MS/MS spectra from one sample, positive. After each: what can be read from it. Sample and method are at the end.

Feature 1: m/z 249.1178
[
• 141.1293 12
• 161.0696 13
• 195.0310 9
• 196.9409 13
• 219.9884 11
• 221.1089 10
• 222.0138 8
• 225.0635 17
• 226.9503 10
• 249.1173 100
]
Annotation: No confident match or formula. tR 68 s.

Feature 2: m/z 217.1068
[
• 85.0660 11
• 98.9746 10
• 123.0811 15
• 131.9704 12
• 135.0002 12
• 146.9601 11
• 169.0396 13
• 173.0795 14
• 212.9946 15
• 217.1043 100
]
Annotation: No confident match or formula. tR 81 s.

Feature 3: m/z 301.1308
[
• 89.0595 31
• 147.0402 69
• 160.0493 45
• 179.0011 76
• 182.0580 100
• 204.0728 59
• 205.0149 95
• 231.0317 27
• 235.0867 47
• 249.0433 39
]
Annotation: Unassigned. tR 132 s.

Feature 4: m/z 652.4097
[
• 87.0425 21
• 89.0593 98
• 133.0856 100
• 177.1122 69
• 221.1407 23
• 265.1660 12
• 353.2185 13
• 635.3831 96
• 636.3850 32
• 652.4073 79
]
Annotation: The ion is C28H62NO15+. Class: Organooxygen compounds. tR 145 s.
Annotated peaks: 89.0593 C4H9O2+ | 133.0856 C6H13O3+ | 177.1122 C8H17O4+ | 265.1660 C12H25O6+ | 353.2185 C16H33O8+ | 635.3831 C28H59O15+ | 652.4073 C28H62NO15+ (precursor)

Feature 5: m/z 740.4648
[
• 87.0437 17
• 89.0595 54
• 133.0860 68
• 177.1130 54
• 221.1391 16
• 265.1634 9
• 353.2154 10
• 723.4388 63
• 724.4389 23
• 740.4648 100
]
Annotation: The ion is C32H70NO17+. Class: Organooxygen compounds. tR 148 s.
Annotated peaks: 87.0437 C4H7O2+ | 89.0595 C4H9O2+ | 133.0860 C6H13O3+ | 177.1130 C8H17O4+ | 221.1391 C10H21O5+ | 265.1634 C12H25O6+ | 353.2154 C16H33O8+ | 723.4388 C32H67O17+ | 724.4389 C31H66NO17+ | 740.4648 C32H70NO17+ (precursor)

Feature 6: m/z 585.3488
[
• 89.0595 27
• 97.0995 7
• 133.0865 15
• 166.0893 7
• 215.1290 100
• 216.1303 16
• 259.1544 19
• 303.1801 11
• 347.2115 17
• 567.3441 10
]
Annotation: C27H53O13+; most likely C27H52O13 as [M+H]+. No structure assigned. tR 168 s.
Annotated peaks: 89.0595 C4H9O2+ | 133.0865 C6H13O3+ | 215.1290 C11H19O4+ | 259.1544 C13H23O5+ | 303.1801 C15H27O6+
Ranked candidates for C27H52O13 [M+H]+: O=C(O)CCCCCCCC(=O)OCCOCCOCCOCCOCCOCCOCCOCCOCCO (in silico): 0.17 | O=C(CCCCCCCC(=O)OCCOCCOCCOCCOCCO)OCCOCCOCCOCCO (in silico): 0.04 | not listed: 0.79

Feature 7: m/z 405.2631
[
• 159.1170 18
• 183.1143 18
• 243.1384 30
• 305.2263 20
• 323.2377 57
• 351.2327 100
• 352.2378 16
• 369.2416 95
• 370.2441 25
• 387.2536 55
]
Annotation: Level 3: C24H36O5 | [M+H]+ | 3a-7,12-diketo-cholanic-acid or isomer | CC(CCC(=O)O)C1CCC2C3C(=O)CC4CC(O)CCC4(C)C3CC(=O)C12C. (Lipids and lipid-like molecules / Steroids and steroid derivatives). tR 178 s.
Annotated peaks: 159.1170 C12H15+ | 243.1384 C16H19O2+ | 305.2263 C23H29+ | 323.2377 C23H31O+ | 351.2327 C24H31O2+ | 369.2416 C24H33O3+ | 387.2536 C24H35O4+

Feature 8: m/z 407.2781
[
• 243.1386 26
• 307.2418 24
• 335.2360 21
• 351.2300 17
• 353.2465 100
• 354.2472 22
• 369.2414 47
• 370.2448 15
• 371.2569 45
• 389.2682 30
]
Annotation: Formula C24H38O5, ion [M+H]+. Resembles 3-alpha-7-beta-12-keto (CC(CCC(=O)O)C1CCC2C3C(O)CC4CC(O)CCC4(C)C3CC(=O)C12C) but not peak for peak; possibly an isomer. Belongs to Lipids and lipid-like molecules / Steroids and steroid derivatives. tR 184 s.
Annotated peaks: 307.2418 C23H31+ | 335.2360 C24H31O+ | 353.2465 C24H33O2+ | 389.2682 C24H37O4+

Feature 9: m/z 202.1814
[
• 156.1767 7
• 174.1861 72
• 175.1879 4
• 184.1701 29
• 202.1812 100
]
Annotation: C11H24NO2+; most likely C11H23NO2 as [M+H]+. No structure assigned. tR 188 s.
Annotated peaks: 174.1861 C10H24NO+ | 184.1701 C11H22NO+ | 202.1812 C11H24NO2+ (precursor)
Ranked candidates for C11H23NO2 [M+H]+: CCCCCCCCN(C=O)CCO (in silico): 0.18 | not listed: 0.82

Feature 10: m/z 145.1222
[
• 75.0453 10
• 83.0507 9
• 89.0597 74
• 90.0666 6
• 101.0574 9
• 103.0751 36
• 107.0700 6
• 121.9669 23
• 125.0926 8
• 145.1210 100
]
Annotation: C8H17O2+; most likely C8H16O2 as [M+H]+. No structure assigned. Class: Fatty Acyls. tR 203 s.
Annotated peaks: 75.0453 C3H7O2+ | 83.0507 C5H7O+ | 103.0751 C5H11O2+ | 145.1210 C8H17O2+ (precursor)
Ranked candidates for C8H16O2 [M+H]+: octanoate, CCCCCCCC(=O)O: 0.23 | 6-Methylheptanoic acid, CC(C)CCCCC(=O)O: 0.05 | Methyl heptanoate, CCCCCCC(=O)OC: 0.04 | not listed: 0.68

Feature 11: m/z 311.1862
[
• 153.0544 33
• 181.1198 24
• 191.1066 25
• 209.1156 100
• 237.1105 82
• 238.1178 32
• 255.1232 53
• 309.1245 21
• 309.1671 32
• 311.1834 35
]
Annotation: Best ion formula, uncertain: C17H27O5+. tR 204 s.
Annotated peaks: 153.0544 C8H9O3+ | 191.1066 C12H15O2+ | 209.1156 C12H17O3+ | 237.1105 C13H17O4+ | 255.1232 C13H19O5+ | 311.1834 C17H27O5+ (precursor)

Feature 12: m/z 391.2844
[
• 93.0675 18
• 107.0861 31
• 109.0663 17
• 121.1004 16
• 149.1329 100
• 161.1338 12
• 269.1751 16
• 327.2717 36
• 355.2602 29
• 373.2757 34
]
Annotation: The ion is C24H39O4+. tR 208 s.
Annotated peaks: 107.0861 C8H11+ | 109.0663 C7H9O+ | 121.1004 C9H13+ | 149.1329 C11H17+ | 161.1338 C12H17+ | 269.1751 C15H25O4+ | 355.2602 C24H35O2+ | 373.2757 C24H37O3+

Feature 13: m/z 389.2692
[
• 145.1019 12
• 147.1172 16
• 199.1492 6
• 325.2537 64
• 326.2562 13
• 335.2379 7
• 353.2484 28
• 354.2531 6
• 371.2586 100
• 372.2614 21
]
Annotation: The ion is C24H37O4+. Class: Steroids and steroid derivatives. tR 217 s.
Annotated peaks: 145.1019 C11H13+ | 147.1172 C11H15+ | 199.1492 C15H19+ | 325.2537 C23H33O+ | 335.2379 C24H31O+ | 353.2484 C24H33O2+ | 371.2586 C24H35O3+

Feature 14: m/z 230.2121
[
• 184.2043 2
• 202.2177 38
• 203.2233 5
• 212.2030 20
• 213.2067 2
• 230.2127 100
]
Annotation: C13H28NO2+; most likely C13H27NO2 as [M+H]+. No structure assigned. tR 220 s.
Annotated peaks: 202.2177 C12H28NO+ | 212.2030 C13H26NO+ | 230.2127 C13H28NO2+ (precursor)

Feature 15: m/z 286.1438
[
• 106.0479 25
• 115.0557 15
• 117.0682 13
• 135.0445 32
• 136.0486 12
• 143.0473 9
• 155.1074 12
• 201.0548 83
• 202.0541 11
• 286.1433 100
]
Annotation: The ion is C17H20NO3+. Class: Benzodioxoles. tR 221 s.
Annotated peaks: 115.0557 C9H7+ | 135.0445 C8H7O2+ | 155.1074 C9H15O2+ | 201.0548 C12H9O3+ | 286.1433 C17H20NO3+ (precursor)

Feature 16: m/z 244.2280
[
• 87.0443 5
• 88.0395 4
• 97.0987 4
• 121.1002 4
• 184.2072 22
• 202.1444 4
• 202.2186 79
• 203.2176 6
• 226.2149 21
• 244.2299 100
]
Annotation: C14H30NO2+; most likely C14H29NO2 as [M+H]+. No structure assigned. tR 226 s.
Annotated peaks: 87.0443 C4H7O2+ | 88.0395 C3H6NO2+ | 121.1002 C9H13+ | 184.2072 C12H26N+ | 202.2186 C12H28NO+ | 226.2149 C14H28NO+ | 244.2299 C14H30NO2+ (precursor)
Ranked candidates for C14H29NO2 [M+H]+: CCCCCCCCCCN(CCO)C(C)=O (in silico): 0.21 | not listed: 0.79

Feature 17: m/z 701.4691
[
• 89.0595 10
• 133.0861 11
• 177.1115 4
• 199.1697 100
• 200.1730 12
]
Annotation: The ion is C34H69O14+. Class: Fatty Acyls. tR 227 s.
Annotated peaks: 89.0595 C4H9O2+ | 133.0861 C6H13O3+ | 177.1115 C8H17O4+ | 199.1697 C12H23O2+

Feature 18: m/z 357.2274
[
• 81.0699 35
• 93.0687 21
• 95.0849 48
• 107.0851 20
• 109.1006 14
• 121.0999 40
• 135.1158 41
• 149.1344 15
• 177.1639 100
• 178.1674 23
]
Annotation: C19H33O6+; most likely C19H32O6 as [M+H]+. No structure assigned. tR 237 s.
Annotated peaks: 81.0699 C6H9+ | 93.0687 C7H9+ | 95.0849 C7H11+ | 107.0851 C8H11+ | 109.1006 C8H13+ | 121.0999 C9H13+ | 135.1158 C10H15+ | 177.1639 C13H21+

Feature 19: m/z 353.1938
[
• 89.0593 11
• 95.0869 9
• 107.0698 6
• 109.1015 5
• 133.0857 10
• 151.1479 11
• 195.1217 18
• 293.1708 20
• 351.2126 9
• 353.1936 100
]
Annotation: C17H30NaO6+; most likely C17H30O6 as [M+Na]+. No structure assigned. tR 246 s.
Annotated peaks: 89.0593 C4H9O2+ | 95.0869 C7H11+ | 107.0698 C4H11O3+ | 109.1015 C8H13+ | 133.0857 C6H13O3+ | 151.1479 C11H19+ | 195.1217 C8H19O5+ | 293.1708 C15H26NaO4+ | 353.1936 C17H30NaO6+ (precursor)
Ranked candidates for C17H30O6 [M+Na]+: CCCCCCCCC(OC(C)=O)C(COC(C)=O)OC(C)=O (in silico): 0.05 | 2,2-bis(acetyloxymethyl)nonyl acetate, CCCCCCCC(COC(C)=O)(COC(C)=O)COC(C)=O: 0.05 | not listed: 0.90

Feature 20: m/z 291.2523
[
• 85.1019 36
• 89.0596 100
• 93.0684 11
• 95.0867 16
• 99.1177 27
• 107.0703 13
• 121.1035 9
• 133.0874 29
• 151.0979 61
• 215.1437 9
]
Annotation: C16H35O4+; most likely C16H34O4 as [M+H]+. No structure assigned. Class: Organooxygen compounds. tR 255 s.
Annotated peaks: 85.1019 C6H13+ | 93.0684 C7H9+ | 95.0867 C7H11+ | 99.1177 C7H15+ | 107.0703 C4H11O3+ | 151.0979 C6H15O4+
Ranked candidates for C16H34O4 [M+H]+: 2-[2-(2-decoxyethoxy)ethoxy]ethanol, CCCCCCCCCCOCCOCCOCCO: 0.30 | 2-[2-[2-(8-methylnonoxy)ethoxy]ethoxy]ethanol, CC(C)CCCCCCCOCCOCCOCCO: 0.16 | 2-[2-[2-(7-methylnonoxy)ethoxy]ethoxy]ethanol, CCC(C)CCCCCCOCCOCCOCCO: 0.06 | 2-[2-[2-(3-methylnonoxy)ethoxy]ethoxy]ethanol, CCCCCCC(C)CCOCCOCCOCCO: 0.06 | not listed: 0.42

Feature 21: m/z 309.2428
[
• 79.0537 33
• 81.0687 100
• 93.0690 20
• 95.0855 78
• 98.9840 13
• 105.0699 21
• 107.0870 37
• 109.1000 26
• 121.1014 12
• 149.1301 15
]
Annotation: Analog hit: Avocadene 1-acetate | C=CCCCCCCCCCCCC(O)CC(O)COC(C)=O | [M+H-H2O]+ | delta -2.0157 | -H2. That gives C19H33O3+. The formula is firmer than the structure. tR 257 s.
Annotated peaks: 79.0537 C6H7+ | 81.0687 C6H9+ | 93.0690 C7H9+ | 95.0855 C7H11+ | 105.0699 C8H9+ | 107.0870 C8H11+ | 109.1000 C8H13+ | 121.1014 C9H13+

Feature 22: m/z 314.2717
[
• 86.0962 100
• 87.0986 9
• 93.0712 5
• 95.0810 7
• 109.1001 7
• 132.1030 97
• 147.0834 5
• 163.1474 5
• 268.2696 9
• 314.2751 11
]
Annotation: C18H36NO3+; most likely C18H35NO3 as [M+H]+. No structure assigned. Class: Carboxylic acids and derivatives. tR 290 s.
Annotated peaks: 86.0962 C5H12N+ | 93.0712 C7H9+ | 109.1001 C8H13+ | 132.1030 C6H14NO2+ | 163.1474 C12H19+
Ranked candidates for C18H35NO3 [M+H]+: 2-(dodecanoylamino)-4-methylpentanoic acid, CCCCCCCCCCCC(=O)NC(CC(C)C)C(=O)O: 0.30 | not listed: 0.70

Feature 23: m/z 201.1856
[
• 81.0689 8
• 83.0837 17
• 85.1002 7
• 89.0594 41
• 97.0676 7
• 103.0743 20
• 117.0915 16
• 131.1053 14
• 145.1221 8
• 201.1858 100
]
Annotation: The ion is C12H25O2+. Class: Fatty Acyls. tR 296 s.
Annotated peaks: 81.0689 C6H9+ | 85.1002 C6H13+ | 103.0743 C5H11O2+ | 117.0915 C6H13O2+ | 131.1053 C7H15O2+ | 145.1221 C8H17O2+ | 201.1858 C12H25O2+ (precursor)

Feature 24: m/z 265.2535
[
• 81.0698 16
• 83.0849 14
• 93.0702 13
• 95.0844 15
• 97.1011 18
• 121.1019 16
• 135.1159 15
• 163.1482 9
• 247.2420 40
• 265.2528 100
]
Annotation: The ion is C18H33O+. tR 303 s.
Annotated peaks: 81.0698 C6H9+ | 83.0849 C6H11+ | 93.0702 C7H9+ | 95.0844 C7H11+ | 97.1011 C7H13+ | 121.1019 C9H13+ | 135.1159 C10H15+ | 163.1482 C12H19+ | 247.2420 C18H31+ | 265.2528 C18H33O+ (precursor)

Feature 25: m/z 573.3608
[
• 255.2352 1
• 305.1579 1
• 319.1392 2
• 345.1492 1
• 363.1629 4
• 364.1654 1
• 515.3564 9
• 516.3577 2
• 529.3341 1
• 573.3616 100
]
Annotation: C28H54NaO10+; most likely C28H54O10 as [M+Na]+. No structure assigned. tR 309 s.
Annotated peaks: 345.1492 C14H26NaO8+ | 573.3616 C28H54NaO10+ (precursor)
Ranked candidates for C28H54O10 [M+Na]+: CCCCCCCCCCCCCC(=O)OCCOCCOCCOCCOCCOCCOCC(=O)O (in silico): 0.22 | not listed: 0.78

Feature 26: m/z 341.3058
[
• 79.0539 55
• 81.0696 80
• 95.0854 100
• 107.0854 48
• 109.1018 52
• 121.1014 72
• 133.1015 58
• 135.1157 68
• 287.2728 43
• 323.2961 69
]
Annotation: C21H41O3+; most likely C21H40O3 as [M+H]+. No structure assigned. tR 310 s.
Annotated peaks: 79.0539 C6H7+ | 81.0696 C6H9+ | 95.0854 C7H11+ | 107.0854 C8H11+ | 109.1018 C8H13+ | 121.1014 C9H13+ | 133.1015 C10H13+ | 135.1157 C10H15+ | 287.2728 C21H35+ | 323.2961 C21H39O2+
Ranked candidates for C21H40O3 [M+H]+: henicosa-12,15-diene-1,2,4-triol, CCCCCC=CCC=CCCCCCCCC(O)CC(O)CO: 0.27 | henicosa-12,15-diene-1,2,3-triol, CCCCCC=CCC=CCCCCCCCCC(O)C(O)CO: 0.05 | not listed: 0.68

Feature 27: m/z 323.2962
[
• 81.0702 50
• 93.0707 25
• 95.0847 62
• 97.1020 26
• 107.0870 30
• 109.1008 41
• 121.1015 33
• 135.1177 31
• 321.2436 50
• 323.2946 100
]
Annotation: The ion is C21H39O2+. Co-elutes with scan 26, which gives this ion as a fragment: possibly formed in the source. tR 310 s.
Annotated peaks: 81.0702 C6H9+ | 93.0707 C7H9+ | 95.0847 C7H11+ | 97.1020 C7H13+ | 107.0870 C8H11+ | 109.1008 C8H13+ | 121.1015 C9H13+ | 135.1177 C10H15+ | 323.2946 C21H39O2+ (precursor)

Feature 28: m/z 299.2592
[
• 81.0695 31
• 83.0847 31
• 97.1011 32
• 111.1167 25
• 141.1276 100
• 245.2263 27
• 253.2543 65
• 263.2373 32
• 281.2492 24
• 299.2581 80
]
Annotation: The ion is C18H35O3+. Class: Fatty Acyls. tR 311 s.
Annotated peaks: 81.0695 C6H9+ | 83.0847 C6H11+ | 97.1011 C7H13+ | 111.1167 C8H15+ | 141.1276 C9H17O+ | 245.2263 C18H29+ | 253.2543 C17H33O+ | 263.2373 C18H31O+ | 281.2492 C18H33O2+ | 299.2581 C18H35O3+ (precursor)

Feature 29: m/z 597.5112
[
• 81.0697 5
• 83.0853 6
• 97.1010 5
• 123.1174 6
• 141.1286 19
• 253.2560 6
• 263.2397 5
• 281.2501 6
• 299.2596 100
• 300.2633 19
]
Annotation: The ion is C36H69O6+. Class: Fatty Acyls. tR 313 s.
Annotated peaks: 81.0697 C6H9+ | 83.0853 C6H11+ | 97.1010 C7H13+ | 123.1174 C9H15+ | 141.1286 C9H17O+ | 281.2501 C18H33O2+ | 299.2596 C18H35O3+

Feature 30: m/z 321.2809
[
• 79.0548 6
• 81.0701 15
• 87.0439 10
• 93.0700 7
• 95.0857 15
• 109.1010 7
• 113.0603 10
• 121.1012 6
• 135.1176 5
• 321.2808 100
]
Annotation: The ion is C21H37O2+. tR 319 s.
Annotated peaks: 79.0548 C6H7+ | 81.0701 C6H9+ | 87.0439 C4H7O2+ | 93.0700 C7H9+ | 95.0857 C7H11+ | 109.1010 C8H13+ | 113.0603 C6H9O2+ | 121.1012 C9H13+ | 135.1176 C10H15+ | 321.2808 C21H37O2+ (precursor)

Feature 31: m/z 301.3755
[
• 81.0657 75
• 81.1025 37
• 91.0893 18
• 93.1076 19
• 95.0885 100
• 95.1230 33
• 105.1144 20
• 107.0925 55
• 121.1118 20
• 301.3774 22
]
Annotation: Unknown. tR 336 s.

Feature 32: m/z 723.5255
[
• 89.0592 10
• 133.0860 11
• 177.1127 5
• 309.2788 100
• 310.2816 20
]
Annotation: The ion is C38H75O12+. tR 345 s.
Annotated peaks: 89.0592 C4H9O2+ | 133.0860 C6H13O3+ | 177.1127 C8H17O4+ | 309.2788 C20H37O2+

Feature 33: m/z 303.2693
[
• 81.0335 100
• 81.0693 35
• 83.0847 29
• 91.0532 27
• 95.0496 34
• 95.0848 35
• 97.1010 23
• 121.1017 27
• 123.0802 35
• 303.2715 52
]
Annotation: The ion is C21H35O+. tR 353 s.
Annotated peaks: 81.0335 C5H5O+ | 81.0693 C6H9+ | 83.0847 C6H11+ | 91.0532 C7H7+ | 95.0496 C6H7O+ | 95.0848 C7H11+ | 97.1010 C7H13+ | 121.1017 C9H13+ | 123.0802 C8H11O+ | 303.2715 C21H35O+ (precursor)
Ranked candidates for C21H34O [M+H]+: 2-[(8Z,11Z)-heptadeca-8,11-dienyl]furan, CCCCCC=CCC=CCCCCCCCc1ccco1: 0.11 | not listed: 0.89

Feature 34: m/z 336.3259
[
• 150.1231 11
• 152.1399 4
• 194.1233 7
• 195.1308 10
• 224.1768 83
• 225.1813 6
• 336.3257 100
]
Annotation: Not annotated. tR 353 s.

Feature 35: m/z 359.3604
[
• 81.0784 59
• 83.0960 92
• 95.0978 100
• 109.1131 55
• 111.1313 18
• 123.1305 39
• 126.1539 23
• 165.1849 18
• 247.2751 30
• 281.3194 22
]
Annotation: Unassigned. tR 374 s.

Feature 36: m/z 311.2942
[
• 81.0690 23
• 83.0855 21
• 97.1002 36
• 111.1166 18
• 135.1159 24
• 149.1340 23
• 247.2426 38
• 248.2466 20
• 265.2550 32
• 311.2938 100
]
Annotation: [M+H]+ of FA 18:1 ethyl ester, C20H38O2; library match, given at the level the spectrum supports. tR 381 s.
Annotated peaks: 81.0690 C6H9+ | 83.0855 C6H11+ | 97.1002 C7H13+ | 111.1166 C8H15+ | 135.1159 C10H15+ | 149.1340 C11H17+ | 247.2426 C18H31+ | 265.2550 C18H33O+ | 311.2938 C20H39O2+ (precursor)

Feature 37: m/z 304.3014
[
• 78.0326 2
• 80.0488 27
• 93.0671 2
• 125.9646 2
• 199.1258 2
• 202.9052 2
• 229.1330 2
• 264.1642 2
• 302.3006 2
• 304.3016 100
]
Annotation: The ion is C21H38N+. tR 389 s.
Annotated peaks: 78.0326 C5H4N+ | 80.0488 C5H6N+ | 304.3016 C21H38N+ (precursor)

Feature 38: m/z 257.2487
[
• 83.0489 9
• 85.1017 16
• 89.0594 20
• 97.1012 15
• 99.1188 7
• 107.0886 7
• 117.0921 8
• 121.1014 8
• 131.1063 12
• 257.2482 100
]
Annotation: The ion is C16H33O2+. Class: Fatty Acyls. tR 392 s.
Annotated peaks: 83.0489 C5H7O+ | 85.1017 C6H13+ | 97.1012 C7H13+ | 117.0921 C6H13O2+ | 121.1014 C9H13+ | 131.1063 C7H15O2+ | 257.2482 C16H33O2+ (precursor)
Ranked candidates for C16H32O2 [M+H]+: Methyl pentadecanoate, CCCCCCCCCCCCCCC(=O)OC: 0.25 | not listed: 0.75

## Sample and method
Species: Homo sapiens
Mass spectrometer: maXis
Study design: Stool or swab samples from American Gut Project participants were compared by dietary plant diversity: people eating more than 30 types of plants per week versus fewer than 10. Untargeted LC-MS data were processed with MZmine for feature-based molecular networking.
Sample: method: maXis QTOF LC-MS
Data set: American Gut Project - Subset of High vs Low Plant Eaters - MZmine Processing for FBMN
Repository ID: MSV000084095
